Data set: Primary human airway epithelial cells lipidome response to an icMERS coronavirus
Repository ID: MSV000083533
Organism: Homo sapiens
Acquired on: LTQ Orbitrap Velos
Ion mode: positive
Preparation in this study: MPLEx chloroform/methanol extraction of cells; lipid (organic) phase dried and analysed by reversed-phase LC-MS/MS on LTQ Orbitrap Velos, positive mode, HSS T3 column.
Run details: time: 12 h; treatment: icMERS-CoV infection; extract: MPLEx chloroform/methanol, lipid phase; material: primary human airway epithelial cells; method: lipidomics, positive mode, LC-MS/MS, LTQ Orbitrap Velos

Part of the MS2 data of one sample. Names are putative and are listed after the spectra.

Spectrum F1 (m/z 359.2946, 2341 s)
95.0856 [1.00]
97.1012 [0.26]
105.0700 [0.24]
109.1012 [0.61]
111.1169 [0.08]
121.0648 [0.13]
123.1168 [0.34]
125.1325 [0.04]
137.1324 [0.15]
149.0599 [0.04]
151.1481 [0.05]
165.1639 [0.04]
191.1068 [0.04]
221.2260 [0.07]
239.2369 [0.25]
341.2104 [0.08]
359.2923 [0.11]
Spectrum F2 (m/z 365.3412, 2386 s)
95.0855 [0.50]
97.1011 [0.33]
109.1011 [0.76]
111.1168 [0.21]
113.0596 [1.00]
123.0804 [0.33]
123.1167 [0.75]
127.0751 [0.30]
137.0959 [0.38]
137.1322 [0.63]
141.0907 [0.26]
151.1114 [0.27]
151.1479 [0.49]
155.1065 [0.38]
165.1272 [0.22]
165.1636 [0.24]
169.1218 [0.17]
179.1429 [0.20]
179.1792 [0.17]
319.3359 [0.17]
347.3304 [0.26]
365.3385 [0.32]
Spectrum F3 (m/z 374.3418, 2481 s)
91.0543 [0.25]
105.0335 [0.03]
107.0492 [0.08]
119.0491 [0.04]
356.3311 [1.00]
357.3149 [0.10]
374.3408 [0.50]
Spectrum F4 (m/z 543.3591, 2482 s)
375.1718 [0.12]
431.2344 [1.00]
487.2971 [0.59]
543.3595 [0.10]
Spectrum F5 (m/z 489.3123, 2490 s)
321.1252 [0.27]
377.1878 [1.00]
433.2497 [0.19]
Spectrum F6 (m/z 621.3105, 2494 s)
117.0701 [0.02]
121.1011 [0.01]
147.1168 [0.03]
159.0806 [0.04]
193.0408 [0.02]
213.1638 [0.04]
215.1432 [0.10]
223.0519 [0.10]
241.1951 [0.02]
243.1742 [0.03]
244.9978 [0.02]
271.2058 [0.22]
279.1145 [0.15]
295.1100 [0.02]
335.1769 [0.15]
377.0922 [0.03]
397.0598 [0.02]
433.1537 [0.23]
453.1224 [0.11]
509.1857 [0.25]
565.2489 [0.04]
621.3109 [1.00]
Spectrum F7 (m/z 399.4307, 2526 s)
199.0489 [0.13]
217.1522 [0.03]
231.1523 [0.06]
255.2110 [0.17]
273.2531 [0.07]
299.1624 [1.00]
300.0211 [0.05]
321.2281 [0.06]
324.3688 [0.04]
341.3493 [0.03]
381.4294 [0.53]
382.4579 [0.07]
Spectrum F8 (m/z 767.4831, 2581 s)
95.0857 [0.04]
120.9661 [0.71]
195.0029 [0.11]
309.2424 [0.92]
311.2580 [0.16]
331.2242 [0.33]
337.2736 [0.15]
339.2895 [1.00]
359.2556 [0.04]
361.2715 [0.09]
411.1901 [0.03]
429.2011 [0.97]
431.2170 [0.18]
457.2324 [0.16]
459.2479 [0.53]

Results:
F1 (359.2946): The ion is C24H39O2+.
Ranked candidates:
- 7% 1-Phenyloctadecane-1,3-dione, CCCCCCCCCCCCCCCC(=O)CC(=O)c1ccccc1 as [M+H]+
- 4% [(2R)-2-hydroxy-2-phenylethyl] hexadecanoate, CCCCCCCCCCCCCCCC(=O)OCC(O)c1ccccc1 as [M+H-H2O]+
- 3% (4-ethenylphenyl) hexadecanoate, C=Cc1ccc(OC(=O)CCCCCCCCCCCCCCC)cc1 as [M+H]+
- 3% [(Z)-2-phenylethenyl] hexadecanoate, CCCCCCCCCCCCCCCC(=O)OC=Cc1ccccc1 as [M+H]+ (in silico)
- 83% not listed
Assigned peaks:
- 95.0856 C7H11+
- 97.1012 C7H13+
- 105.0700 C8H9+
- 109.1012 C8H13+
- 111.1169 C8H15+
- 121.0648 C8H9O+
- 123.1168 C9H15+
- 125.1325 C9H17+
- 137.1324 C10H17+
- 151.1481 C11H19+
- 191.1068 C12H15O2+ (loss of C12H24)
- 221.2260 C16H29+ (loss of C8H10O2)
- 239.2369 C16H31O+ (loss of C8H8O)
- 359.2923 precursor
F2 (365.3412): The ion is C24H45O2+.
Assigned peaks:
- 95.0855 C7H11+
- 97.1011 C7H13+
- 109.1011 C8H13+
- 111.1168 C8H15+
- 113.0596 C6H9O2+
- 123.0804 C8H11O+
- 123.1167 C9H15+
- 127.0751 C7H11O2+
- 137.0959 C9H13O+
- 137.1322 C10H17+
- 141.0907 C8H13O2+
- 151.1114 C10H15O+
- 151.1479 C11H19+
- 155.1065 C9H15O2+
- 165.1272 C11H17O+
- 165.1636 C12H21+
- 169.1218 C10H17O2+ (loss of C14H28)
- 179.1429 C12H19O+ (loss of C12H26O)
- 179.1792 C13H23+ (loss of C11H22O2)
- 319.3359 C23H43+ (loss of CH2O2)
- 347.3304 C24H43O+ (loss of H2O)
- 365.3385 precursor
F3 (374.3418): C25H44NO+; most likely C25H43NO as [M+H]+. No structure assigned.
Ranked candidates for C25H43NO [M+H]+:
- 25% 2-amino-1-phenylnonadecan-1-one, CCCCCCCCCCCCCCCCCC(N)C(=O)c1ccccc1
- 4% CCCCCCCCCCCCCCCCCC(=O)C(N)c1ccccc1 (in silico)
- 71% not listed
Assigned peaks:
- 91.0543 C7H7+
- 107.0492 C7H7O+
- 356.3311 C25H42N+ (loss of H2O)
- 357.3149 C25H41O+ (loss of NH3)
- 374.3408 precursor
F4 (543.3591): C33H52O4P+; most likely C33H51O4P as [M+H]+. No structure assigned.
Ranked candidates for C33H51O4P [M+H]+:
- 14% CCC(C)OP1(=O)Oc2c(cc(C(C)(C)C)cc2C(C)(C)C)Cc2cc(C(C)(C)C)cc(C(C)(C)C)c2O1
- 86% not listed
Assigned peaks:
- 375.1718 C21H28O4P+ (loss of C12H24)
- 431.2344 C25H36O4P+ (loss of C8H16)
- 487.2971 C29H44O4P+ (loss of C4H8)
- 543.3595 precursor
F5 (489.3123): C29H46O4P+; most likely C29H45O4P as [M+H]+. No structure assigned.
Ranked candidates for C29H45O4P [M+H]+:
- 30% bis(2,4-ditert-butylphenyl) methyl phosphate, COP(=O)(Oc1ccc(C(C)(C)C)cc1C(C)(C)C)Oc1ccc(C(C)(C)C)cc1C(C)(C)C
- 70% not listed
Assigned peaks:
- 321.1252 C17H22O4P+ (loss of C12H24)
- 377.1878 C21H30O4P+ (loss of C8H16)
- 433.2497 C25H38O4P+ (loss of C4H8)
F6 (621.3105): C33H51O7P2+; most likely C33H50O7P2 as [M+H]+. No structure assigned. Likely class: Benzene and substituted derivatives.
Ranked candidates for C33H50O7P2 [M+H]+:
- 30% CC(C)(C)c1ccc(OP2OCC3(CO2)COP(=O)(Oc2ccc(C(C)(C)C)cc2C(C)(C)C)OC3)c(C(C)(C)C)c1
- 4% CC(C)(C)c1ccc(OP2(=O)OCC3(CO2)COP(=O)(c2ccc(C(C)(C)C)cc2C(C)(C)C)OC3)c(C(C)(C)C)c1 (in silico)
- 66% not listed
Assigned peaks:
- 117.0701 C9H9+
- 121.1011 C9H13+
- 147.1168 C11H15+
- 159.0806 C11H11O+
- 213.1638 C16H21+
- 215.1432 C15H19O+
- 223.0519 C11H12O3P+
- 241.1951 C18H25+
- 243.1742 C17H23O+
- 244.9978 C5H11O7P2+
- 271.2058 C19H27O+
- 279.1145 C15H20O3P+
- 335.1769 C19H28O3P+
- 377.0922 C15H23O7P2+
- 397.0598 C17H19O7P2+
- 433.1537 C19H31O7P2+ (loss of C14H20)
- 453.1224 C21H27O7P2+ (loss of C12H24)
- 509.1857 C25H35O7P2+ (loss of C8H16)
- 565.2489 C29H43O7P2+ (loss of C4H8)
- 621.3109 precursor
F7 (399.4307): Not annotated.
F8 (767.4831): C40H73NaO10P+; most likely C40H73O10P as [M+Na]+. No structure assigned. Likely class: Glycerophospholipids.
Assigned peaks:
- 195.0029 C3H9NaO6P+
- 309.2424 C19H33O3+
- 311.2580 C19H35O3+
- 331.2242 C19H32NaO3+
- 337.2736 C21H37O3+
- 339.2895 C21H39O3+
